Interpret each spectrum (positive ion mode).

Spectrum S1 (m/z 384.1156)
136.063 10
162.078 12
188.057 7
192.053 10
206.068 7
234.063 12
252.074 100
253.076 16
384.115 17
C14H17N5O8, seen as [M+H]+. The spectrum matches S-N6-succinyladenosine, n1(C2OC(CO)C(O)C2O)cnc2c(NC(CC(=O)O)C(=O)O)ncnc21 (MSI level 2). Energy setting: 4.
Peaks: m/z 136.063 C5H6N5+ protonated adenine | m/z 162.078 C7H8N5+ | m/z 206.068 C8H8N5O2+ | m/z 234.063 C9H8N5O3+ | m/z 252.074 C9H10N5O4+ from *n1cnc2c(NC(CC(=O)O)C(=O)O)ncnc21 | m/z 384.115 C14H18N5O8+ precursor

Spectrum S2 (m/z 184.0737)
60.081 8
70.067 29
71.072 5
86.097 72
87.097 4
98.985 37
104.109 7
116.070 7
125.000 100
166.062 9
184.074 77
Ion formula C5H15NO4P+; adduct and structure open. Energy setting: 4.
Peaks: m/z 60.081 C3H10N+ | m/z 86.097 C5H12N+ (H3PO4 lost) | m/z 98.985 H4O4P+ (C5H11N lost) | m/z 125.000 C2H6O4P+ (C3H9N lost) | m/z 166.062 C5H13NO3P+ (H2O lost) | m/z 184.074 C5H15NO4P+ precursor

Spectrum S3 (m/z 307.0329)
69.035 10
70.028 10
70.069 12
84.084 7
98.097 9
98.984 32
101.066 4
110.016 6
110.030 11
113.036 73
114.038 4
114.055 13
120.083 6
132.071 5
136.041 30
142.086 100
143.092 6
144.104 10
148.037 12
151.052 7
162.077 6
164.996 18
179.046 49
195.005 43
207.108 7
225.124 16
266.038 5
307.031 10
Ion formula C9H12N2O8P+; adduct and structure open. Energy setting: 4.
Peaks: m/z 98.097 C6H12N+ | m/z 98.984 H4O4P+ | m/z 114.055 C5H8NO2+ | m/z 142.086 C7H12NO2+ | m/z 162.077 C6H12NO4+ | m/z 164.996 C4H6O5P+ | m/z 307.031 C9H12N2O8P+ precursor

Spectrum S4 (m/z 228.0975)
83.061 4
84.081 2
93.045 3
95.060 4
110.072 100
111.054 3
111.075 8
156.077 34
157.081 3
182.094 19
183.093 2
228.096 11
Level 3: related to the [M+H]+ ion of a known compound, CCC(=O)NC(Cc1c[nH]cn1)C(=O)O, with +O (+15.9949 Da). That gives C9H13N3O4 ([M+H]+). Likely change: an extra oxygen (hydroxylated or oxidized form). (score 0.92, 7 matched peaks). Energy setting: 4.
Peaks: m/z 83.061 C4H7N2+ | m/z 93.045 C5H5N2+ | m/z 95.060 C5H7N2+ | m/z 110.072 C5H8N3+ | m/z 156.077 C6H10N3O2+ (C3H4O2 lost) | m/z 182.094 C8H12N3O2+ (CH2O2 lost) | m/z 228.096 C9H14N3O4+ precursor

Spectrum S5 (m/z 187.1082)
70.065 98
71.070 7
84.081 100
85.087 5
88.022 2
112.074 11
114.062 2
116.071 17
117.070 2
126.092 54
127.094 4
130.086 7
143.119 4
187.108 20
Ion C8H15N2O3+, likely [M+H]+ of C8H14N2O3; structure open. Energy setting: 4.
Peaks: m/z 70.065 C4H8N+ | m/z 84.081 C5H10N+ | m/z 116.071 C5H10NO2+ (C3H5NO lost) | m/z 126.092 C7H12NO+ (CH3NO2 lost) | m/z 130.086 C6H12NO2+ (C2H3NO lost) | m/z 187.108 C8H15N2O3+ precursor
Structure candidates for C8H14N2O3 [M+H]+, most likely first: Alanyl-proline, CC(N)C(=O)N1CCCC1C(=O)O (0.11) | H-pro-ala-oh, CC(NC(=O)C1CCCN1)C(=O)O (0.06) | none of these (0.83)

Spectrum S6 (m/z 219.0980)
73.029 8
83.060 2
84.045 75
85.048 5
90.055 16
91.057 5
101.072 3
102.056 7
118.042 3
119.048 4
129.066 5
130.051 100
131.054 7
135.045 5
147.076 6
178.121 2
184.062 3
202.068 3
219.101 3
Ion C8H15N2O5+, likely [M+H]+ of C8H14N2O5; structure open. Energy setting: 4.
Peaks: m/z 73.029 C3H5O2+ | m/z 84.045 C4H6NO+ | m/z 90.055 C3H8NO2+ | m/z 102.056 C4H8NO2+ | m/z 129.066 C5H9N2O2+ (C3H6O3 lost) | m/z 130.051 C5H8NO3+ (C3H7NO2 lost) | m/z 147.076 C5H11N2O3+ (C3H4O2 lost) | m/z 219.101 C8H15N2O5+ precursor
Structure candidates for C8H14N2O5 [M+H]+, most likely first: N-lactoylglutamine, CC(O)C(=O)NC(CCC(N)=O)C(=O)O (0.49) | none of these (0.51)

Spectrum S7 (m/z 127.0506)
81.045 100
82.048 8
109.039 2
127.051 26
Ion C5H7N2O2+, likely [M+H]+ of C5H6N2O2; structure open. Energy setting: 4.
Peaks: m/z 81.045 C4H5N2+ (CH2O2 lost) | m/z 127.051 C5H7N2O2+ precursor
Structure candidates for C5H6N2O2 [M+H]+, most likely first: 1-Imidazoleacetic acid, O=C(O)Cn1ccnc1 (0.38) | 4-imidazoleacetic acid, O=C(O)Cc1cnc[nH]1 (0.09) | 2-(1H-imidazol-2-yl)acetic acid, O=C(O)Cc1ncc[nH]1 (0.05) | none of these (0.48)

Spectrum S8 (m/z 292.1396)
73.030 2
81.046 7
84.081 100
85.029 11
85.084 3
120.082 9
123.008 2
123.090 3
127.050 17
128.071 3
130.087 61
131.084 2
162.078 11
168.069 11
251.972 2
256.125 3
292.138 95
Ion formula C12H22NO7+; adduct and structure open. Energy setting: 4.
Peaks: m/z 84.081 C5H10N+ | m/z 85.029 C4H5O2+ | m/z 130.087 C6H12NO2+ | m/z 292.138 C12H22NO7+ precursor

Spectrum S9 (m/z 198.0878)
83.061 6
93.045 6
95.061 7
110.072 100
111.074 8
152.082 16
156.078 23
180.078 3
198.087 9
Putatively N-Acetylhistidine (C8H11N3O3, [M+H]+): CC(=O)NC(Cc1cnc[nH]1)C(=O)O. Energy setting: 4.
Peaks: m/z 83.061 C4H7N2+ from *Cc1cnc[nH]1 | m/z 93.045 C5H5N2+ | m/z 95.061 C5H7N2+ | m/z 110.072 C5H8N3+ histidine immonium | m/z 152.082 C7H10N3O+ (CH2O2 lost) | m/z 156.078 C6H10N3O2+ (C2H2O lost) | m/z 198.087 C8H12N3O3+ precursor

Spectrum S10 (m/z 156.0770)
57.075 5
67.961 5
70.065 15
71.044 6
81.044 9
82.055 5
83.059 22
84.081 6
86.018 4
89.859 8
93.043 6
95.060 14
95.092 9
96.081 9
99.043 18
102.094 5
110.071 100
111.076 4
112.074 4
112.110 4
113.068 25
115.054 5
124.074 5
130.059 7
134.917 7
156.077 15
Ion formula C6H10N3O2+; adduct and structure open. May be an in-source fragment. Energy setting: 4.
Peaks: m/z 70.065 C4H8N+ (C2H2N2O2 lost) | m/z 84.081 C5H10N+ (CN2O2 lost) | m/z 95.060 C5H7N2+ (CH3NO2 lost) | m/z 110.071 C5H8N3+ (CH2O2 lost) | m/z 156.077 C6H10N3O2+ precursor

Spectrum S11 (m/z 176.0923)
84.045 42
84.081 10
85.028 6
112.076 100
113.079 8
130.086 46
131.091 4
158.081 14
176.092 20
[M+H]+ of C7H13NO4; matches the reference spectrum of CCNC(CCC(=O)O)C(=O)O. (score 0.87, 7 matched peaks). Energy setting: 4.
Peaks: m/z 84.045 C4H6NO+ (C3H8O3 lost) | m/z 84.081 C5H10N+ (C2H4O4 lost) | m/z 85.028 C4H5O2+ (C3H9NO2 lost) | m/z 112.076 C6H10NO+ (CH2O2 + H2O lost) | m/z 130.086 C6H12NO2+ (CH2O2 lost) | m/z 158.081 C7H12NO3+ (H2O lost) | m/z 176.092 C7H14NO4+ precursor

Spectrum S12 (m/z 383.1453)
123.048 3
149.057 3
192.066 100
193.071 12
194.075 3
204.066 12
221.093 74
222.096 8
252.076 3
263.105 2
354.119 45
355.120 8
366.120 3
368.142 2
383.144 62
No annotation. Energy setting: 4.

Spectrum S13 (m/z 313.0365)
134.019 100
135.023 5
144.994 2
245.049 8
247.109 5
Unknown. Energy setting: 4.

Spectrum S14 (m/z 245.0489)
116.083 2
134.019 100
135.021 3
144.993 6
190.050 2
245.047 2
Not annotated. Energy setting: 4.

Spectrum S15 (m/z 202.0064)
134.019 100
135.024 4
Unassigned. Energy setting: 4.

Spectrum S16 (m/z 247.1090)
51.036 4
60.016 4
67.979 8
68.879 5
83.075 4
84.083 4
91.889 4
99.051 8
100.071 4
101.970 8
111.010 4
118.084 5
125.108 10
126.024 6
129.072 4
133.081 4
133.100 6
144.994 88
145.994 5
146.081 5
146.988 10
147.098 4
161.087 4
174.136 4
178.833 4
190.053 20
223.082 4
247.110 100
Not annotated. Energy setting: 4.

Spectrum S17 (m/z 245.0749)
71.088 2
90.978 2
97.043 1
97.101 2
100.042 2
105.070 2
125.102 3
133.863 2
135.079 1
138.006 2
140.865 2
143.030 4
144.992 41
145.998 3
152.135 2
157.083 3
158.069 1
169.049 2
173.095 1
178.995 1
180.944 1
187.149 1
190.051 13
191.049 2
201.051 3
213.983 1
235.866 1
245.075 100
No confident match or formula. Energy setting: 4.

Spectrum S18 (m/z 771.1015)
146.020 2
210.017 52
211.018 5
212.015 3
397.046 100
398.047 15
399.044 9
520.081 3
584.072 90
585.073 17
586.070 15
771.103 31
Unknown. Energy setting: 4.

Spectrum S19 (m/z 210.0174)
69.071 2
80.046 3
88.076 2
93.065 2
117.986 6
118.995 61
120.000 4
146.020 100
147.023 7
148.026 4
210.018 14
No annotation. Energy setting: 4.

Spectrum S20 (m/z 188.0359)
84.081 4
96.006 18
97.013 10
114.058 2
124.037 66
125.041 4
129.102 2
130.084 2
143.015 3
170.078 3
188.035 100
Best structure, with high confidence: Methionine sulfoxide, C[S+]([O-])CCC(N)C(=O)O (C5H11NO3S, [M+Na]+). Energy setting: 4.
Peaks: m/z 84.081 C5H10N+ | m/z 96.006 C2H3NNaO2+ (C3H8OS lost) | m/z 124.037 C4H7NNaO2+ (CH4OS lost) | m/z 188.035 C5H11NNaO3S+ precursor
Structure candidates for C5H11NO3S [M+Na]+, most likely first: Methionine sulfoxide, C[S+]([O-])CCC(N)C(=O)O (0.91) | none of these (0.09)

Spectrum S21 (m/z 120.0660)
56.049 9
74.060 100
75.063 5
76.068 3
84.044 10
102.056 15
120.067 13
Ion C4H10NO3+, likely [M+H]+ of C4H9NO3; structure open. Energy setting: 4.
Peaks: m/z 74.060 C3H8NO+ (CH2O2 lost) | m/z 84.044 C4H6NO+ (2 H2O lost) | m/z 102.056 C4H8NO2+ (H2O lost) | m/z 120.067 C4H10NO3+ precursor
Structure candidates for C4H9NO3 [M+H]+, most likely first: threonine, CC(O)C(N)C(=O)O (0.16) | none of these (0.84)

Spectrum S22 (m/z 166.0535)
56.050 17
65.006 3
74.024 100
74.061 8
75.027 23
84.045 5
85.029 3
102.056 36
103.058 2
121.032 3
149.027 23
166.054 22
Methionine sulfoxide, C5H11NO3S, [M+H]+, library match (level 2). SMILES CS(=O)CCC(N)C(=O)O. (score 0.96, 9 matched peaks). Energy setting: 4.
Peaks: m/z 56.050 C3H6N+ | m/z 65.006 CH5OS+ | m/z 74.024 C2H4NO2+ (C3H8OS lost) | m/z 74.061 C3H8NO+ (C2H4O2S lost) | m/z 84.045 C4H6NO+ (CH6O2S lost) | m/z 85.029 C4H5O2+ (CH7NOS lost) | m/z 102.056 C4H8NO2+ from *CCC(N)C(=O)O | m/z 121.032 C4H9O2S+ (CH3NO lost) | m/z 149.027 C5H9O3S+ (NH3 lost) | m/z 166.054 C5H12NO3S+ precursor
